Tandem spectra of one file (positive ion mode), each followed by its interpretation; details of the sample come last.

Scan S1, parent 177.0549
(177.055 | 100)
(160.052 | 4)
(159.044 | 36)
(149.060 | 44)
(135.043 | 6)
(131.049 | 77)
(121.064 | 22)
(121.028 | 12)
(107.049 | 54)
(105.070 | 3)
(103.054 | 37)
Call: Composition C10H9O3+; not identified further. (p = 1.00). tR 5.0 min.
Annotated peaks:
  177.055: precursor
  159.044: C10H7O2+ (loss of H2O)
  149.060: C9H9O2+ (loss of CO)
  135.043: C8H7O2+ (loss of C2H2O)
  131.049: C9H7O+ (loss of CH2O2)
  121.064: C8H9O+ (loss of C2O2)
  121.028: C7H5O2+ (loss of C3H4O)
  107.049: C7H7O+ (loss of C3H2O2)
  103.054: C8H7+ (loss of C2H2O3)

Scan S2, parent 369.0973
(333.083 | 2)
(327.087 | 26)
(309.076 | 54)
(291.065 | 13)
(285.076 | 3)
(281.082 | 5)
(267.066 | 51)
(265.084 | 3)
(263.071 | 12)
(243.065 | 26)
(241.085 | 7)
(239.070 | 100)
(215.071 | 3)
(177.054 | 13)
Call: Ion C20H17O7+, likely [M+H]+ of C20H16O7; structure open. (p = 0.94). tR 5.1 min.
Candidates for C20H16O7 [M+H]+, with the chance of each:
  CC(=O)c1c(O)cc(O)cc1-c1c(O)cccc1Cc1cc(O)cc(=O)o1: 0.48
  CC(=O)OC1=CC2=C3c4ccc(OC(C)=O)cc4OCC3(O)CC2=CC1=O: 0.03
  CC(=O)c1c(O)cc(O)cc1-c1c(O)cccc1Cc1ccc(O)c(=O)o1: 0.03
  something else: 0.46
Annotated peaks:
  327.087: C18H15O6+ (loss of C2H2O)
  309.076: C18H13O5+ (loss of C2H4O2)
  291.065: C18H11O4+ (loss of C2H6O3)
  281.082: C17H13O4+ (loss of C3H4O3)
  267.066: C16H11O4+
  263.071: C17H11O3+
  243.065: C14H11O4+
  241.085: C15H13O3+
  239.070: C15H11O3+
  177.054: C10H9O3+

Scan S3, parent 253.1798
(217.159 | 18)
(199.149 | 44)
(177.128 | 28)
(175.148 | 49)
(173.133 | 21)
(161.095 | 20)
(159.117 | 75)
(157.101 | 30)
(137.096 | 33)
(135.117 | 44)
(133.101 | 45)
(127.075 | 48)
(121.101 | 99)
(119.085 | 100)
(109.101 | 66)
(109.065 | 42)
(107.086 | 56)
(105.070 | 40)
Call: Ion C15H25O3+, likely [M+H]+ of C15H24O3; structure open. (p = 0.92). tR 5.4 min.
Candidates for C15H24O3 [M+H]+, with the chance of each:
  tricinonoic acid, C=C(C=CC(CCC(C)=O)C(C)C)CCC(=O)O: 0.15
  7-methylidene-10-oxo-4-propan-2-ylundec-5-enoic acid, C=C(C=CC(CCC(=O)O)C(C)C)CCC(C)=O: 0.08
  something else: 0.77
Annotated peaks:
  217.159: C15H21O+ (loss of 2 H2O)
  199.149: C15H19+ (loss of 3 H2O)
  177.128: C12H17O+ (loss of C3H8O2)
  175.148: C13H19+ (loss of C2H6O3)
  173.133: C13H17+ (loss of C2H8O3)
  159.117: C12H15+ (loss of C3H10O3)
  157.101: C12H13+ (loss of C3H12O3)
  137.096: C9H13O+
  135.117: C10H15+
  133.101: C10H13+
  127.075: C7H11O2+
  121.101: C9H13+
  119.085: C9H11+
  109.101: C8H13+
  109.065: C7H9O+
  107.086: C8H11+
  105.070: C8H9+

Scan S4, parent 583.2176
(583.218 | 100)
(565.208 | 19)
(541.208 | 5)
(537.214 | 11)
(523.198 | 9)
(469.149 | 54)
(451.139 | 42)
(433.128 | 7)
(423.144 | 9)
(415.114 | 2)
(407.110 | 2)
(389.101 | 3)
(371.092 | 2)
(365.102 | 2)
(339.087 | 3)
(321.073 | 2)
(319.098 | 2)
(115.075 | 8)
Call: Ion C31H35O11+, likely [M+H]+ of C31H34O11; structure open. (p = 0.93). tR 5.1 min.
Annotated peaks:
  583.218: precursor
  565.208: C31H33O10+ (loss of H2O)
  541.208: C29H33O10+ (loss of C2H2O)
  523.198: C29H31O9+ (loss of C2H4O2)
  469.149: C25H25O9+
  451.139: C25H23O8+
  433.128: C25H21O7+
  423.144: C24H23O7+
  389.101: C23H17O6+
  365.102: C21H17O6+
  339.087: C19H15O6+
  115.075: C6H11O2+

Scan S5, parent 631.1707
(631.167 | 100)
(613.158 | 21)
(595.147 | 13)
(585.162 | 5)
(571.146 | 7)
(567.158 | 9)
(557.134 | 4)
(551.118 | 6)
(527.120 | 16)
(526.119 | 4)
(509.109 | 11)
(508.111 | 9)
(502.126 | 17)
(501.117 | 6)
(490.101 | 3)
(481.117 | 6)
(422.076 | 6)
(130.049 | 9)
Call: Level 4: C26H24F2N8O9 | [M+H]+. tR 5.3 min.
Annotated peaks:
  631.167: precursor
  613.158: C26H23F2N8O8+ (loss of H2O)
  595.147: C26H21F2N8O7+ (loss of 2 H2O)
  585.162: C25H24FN7O9+•
  571.146: C24H22FN7O9+•
  567.158: C24H23N8O9+ (loss of C2H2F2)
  509.109: C24H18FN4O8+
  508.111: C23H18N5O9+
  490.101: C20H17FN5O9+
  130.049: C5H8NO3+

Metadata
Organism or sample type: Streptomyces sp. MBT84
Mass spectrometer: Shimadzu 9030 QTOF mass spectrometer
Run details: time: 5 days; medium: minimal medium agar with 1% glycerol, 0.5% mannitol, 25 mM TES; dose: 100 µM; material: agar culture extract; treatment: catechol
Dataset: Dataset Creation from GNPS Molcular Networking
